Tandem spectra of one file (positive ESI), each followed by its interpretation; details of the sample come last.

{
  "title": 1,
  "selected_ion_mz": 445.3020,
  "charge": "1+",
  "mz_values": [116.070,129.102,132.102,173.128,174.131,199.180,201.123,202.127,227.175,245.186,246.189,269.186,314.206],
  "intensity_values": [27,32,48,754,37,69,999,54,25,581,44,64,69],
  "label": ["","","C6H14NO2+","C8H17N2O2+","","C11H23N2O+","C9H17N2O3+","","","C12H25N2O3+","","C14H25N2O3+","C15H28N3O4+"]
}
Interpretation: Likely formula C21H40N4O6 ([M+H]+, ion C21H41N4O6+). (p = 0.97). Retention time: 199 s.

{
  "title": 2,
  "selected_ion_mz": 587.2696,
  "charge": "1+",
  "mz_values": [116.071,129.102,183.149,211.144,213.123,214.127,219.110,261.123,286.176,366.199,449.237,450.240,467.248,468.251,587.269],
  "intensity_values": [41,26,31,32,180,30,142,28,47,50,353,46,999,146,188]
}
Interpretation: Unknown. Retention time: 192 s.

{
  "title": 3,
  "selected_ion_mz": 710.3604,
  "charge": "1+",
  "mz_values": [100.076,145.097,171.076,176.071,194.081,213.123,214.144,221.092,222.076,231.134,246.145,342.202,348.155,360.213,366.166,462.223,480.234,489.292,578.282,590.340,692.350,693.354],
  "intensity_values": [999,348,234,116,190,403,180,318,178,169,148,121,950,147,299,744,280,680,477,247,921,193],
  "label": ["C5H10NO+","C6H13N2O2+","C7H11N2O3+","C10H10NO2+","C10H12NO3+","C10H17N2O3+","C11H20NO3+","C11H13N2O3+","C11H12NO4+","C10H19N2O4+","C10H20N3O4+","C16H28N3O5+","C17H22N3O5+","C16H30N3O6+","C17H24N3O6+","C23H32N3O7+","C23H34N3O8+","","C27H40N5O9+","C26H48N5O10+","C33H50N5O11+ loss of H2O",""]
}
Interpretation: Likely formula C33H51N5O12 ([M+H]+, ion C33H52N5O12+). Class: Carboxylic acids and derivatives. (p = 0.95). Retention time: 206 s.

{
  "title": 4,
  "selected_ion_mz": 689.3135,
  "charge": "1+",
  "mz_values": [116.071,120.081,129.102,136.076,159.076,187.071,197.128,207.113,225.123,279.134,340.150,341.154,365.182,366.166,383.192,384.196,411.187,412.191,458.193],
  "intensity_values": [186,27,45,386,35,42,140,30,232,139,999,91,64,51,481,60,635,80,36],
  "label": ["C5H10NO2+","","C6H13N2O+","C8H10NO+","","C7H11N2O4+","C10H17N2O2+","","C11H17N2O3+","","C15H22N3O6+","","","C17H24N3O6+","","","","",""]
}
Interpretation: Likely formula C32H44N6O11 ([M+H]+, ion C32H45N6O11+). Class: Polypeptides. (p = 0.96). Retention time: 186 s.

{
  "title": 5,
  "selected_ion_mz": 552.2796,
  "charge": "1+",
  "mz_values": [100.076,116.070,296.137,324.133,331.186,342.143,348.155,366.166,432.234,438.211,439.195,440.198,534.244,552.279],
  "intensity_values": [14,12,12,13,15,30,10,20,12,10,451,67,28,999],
  "label": ["","","","","","","","","","","C21H28N4NaO5+","","","C27H39N5NaO6+ precursor"]
}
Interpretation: Likely formula C27H39N5O6 ([M+Na]+, ion C27H39N5NaO6+). Class: Polypeptides. (p = 0.96). Retention time: 207 s.
Candidates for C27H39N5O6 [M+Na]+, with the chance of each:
- 0.48 CCC(C)C(NC(=O)C1CCCN1C(=O)C(Cc1ccccc1)NC(=O)C1CCCN1C(=O)CN)C(=O)O
- 0.11 CC(C)CC(NC(=O)C1CCCN1C(=O)C(Cc1ccccc1)NC(=O)C1CCCN1C(=O)CN)C(=O)O
- 0.41 none of these

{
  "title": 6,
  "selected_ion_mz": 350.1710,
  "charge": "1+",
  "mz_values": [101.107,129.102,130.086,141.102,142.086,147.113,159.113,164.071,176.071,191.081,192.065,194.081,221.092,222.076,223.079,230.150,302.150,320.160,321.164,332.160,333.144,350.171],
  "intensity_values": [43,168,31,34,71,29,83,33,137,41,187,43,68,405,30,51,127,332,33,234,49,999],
  "label": ["C5H13N2+","C6H13N2O+","C6H12NO2+","C7H13N2O+","C7H12NO2+","C6H15N2O2+","C7H15N2O2+","C9H10NO2+","C10H10NO2+","C10H11N2O2+","C10H10NO3+","C10H12NO3+","C11H13N2O3+","C11H12NO4+","","C10H20N3O3+","C16H20N3O3+ loss of CH4O2","C16H22N3O4+ loss of CH2O","","C17H22N3O4+ loss of H2O","C17H21N2O5+ loss of NH3","C17H24N3O5+ precursor"]
}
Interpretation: Ion formula C17H24N3O5+; adduct and structure open. (p = 0.96). Retention time: 191 s.

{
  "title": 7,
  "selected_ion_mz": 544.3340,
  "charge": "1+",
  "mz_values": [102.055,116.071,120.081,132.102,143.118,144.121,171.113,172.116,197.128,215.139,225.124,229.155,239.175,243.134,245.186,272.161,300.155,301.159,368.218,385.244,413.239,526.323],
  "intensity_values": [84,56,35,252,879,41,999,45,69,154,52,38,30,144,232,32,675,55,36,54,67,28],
  "label": ["C4H8NO2+","C5H10NO2+","","C6H14NO2+","C7H15N2O+","","C8H15N2O2+","","C10H17N2O2+","C10H19N2O3+","C11H17N2O3+","","","C11H19N2O4+","C12H25N2O3+","","C13H22N3O5+","","","C18H33N4O5+","C19H33N4O6+",""]
}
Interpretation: Likely formula C25H45N5O8 ([M+H]+, ion C25H46N5O8+). (p = 0.97). Retention time: 210 s.

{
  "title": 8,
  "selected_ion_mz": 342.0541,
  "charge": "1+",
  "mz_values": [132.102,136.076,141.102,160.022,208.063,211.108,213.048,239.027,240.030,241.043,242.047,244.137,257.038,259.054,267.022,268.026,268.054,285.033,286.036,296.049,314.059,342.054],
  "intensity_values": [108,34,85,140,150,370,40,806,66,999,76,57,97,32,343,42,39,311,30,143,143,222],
  "label": ["","","","C9H6NS+","C13H8N2O+•","","","C13H7N2OS+","","C13H9N2OS+","","","C13H9N2O2S+ loss of C3H3NO2","","","","","C14H9N2O3S+ loss of C2H3NO","","C15H10N3O2S+ loss of CH2O2","C15H12N3O3S+ loss of CO","C16H12N3O4S+ precursor"]
}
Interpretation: Ion formula C16H12N3O4S+; adduct and structure open. (p = 0.95). Retention time: 211 s.
Candidates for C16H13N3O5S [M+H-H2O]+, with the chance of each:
- 0.30 Indolokine A8, O=C(O)CNC(=O)C1=NC(C(=O)O)=C(c2c[nH]c3ccccc23)SC1
- 0.70 none of these

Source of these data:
Source: Streptomyces sp.
MS platform: Q Exactive
Extract: methanol
Material: culture extract
Time: 14 days
Method: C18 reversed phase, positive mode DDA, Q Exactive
Medium: ISP-2 agar
Data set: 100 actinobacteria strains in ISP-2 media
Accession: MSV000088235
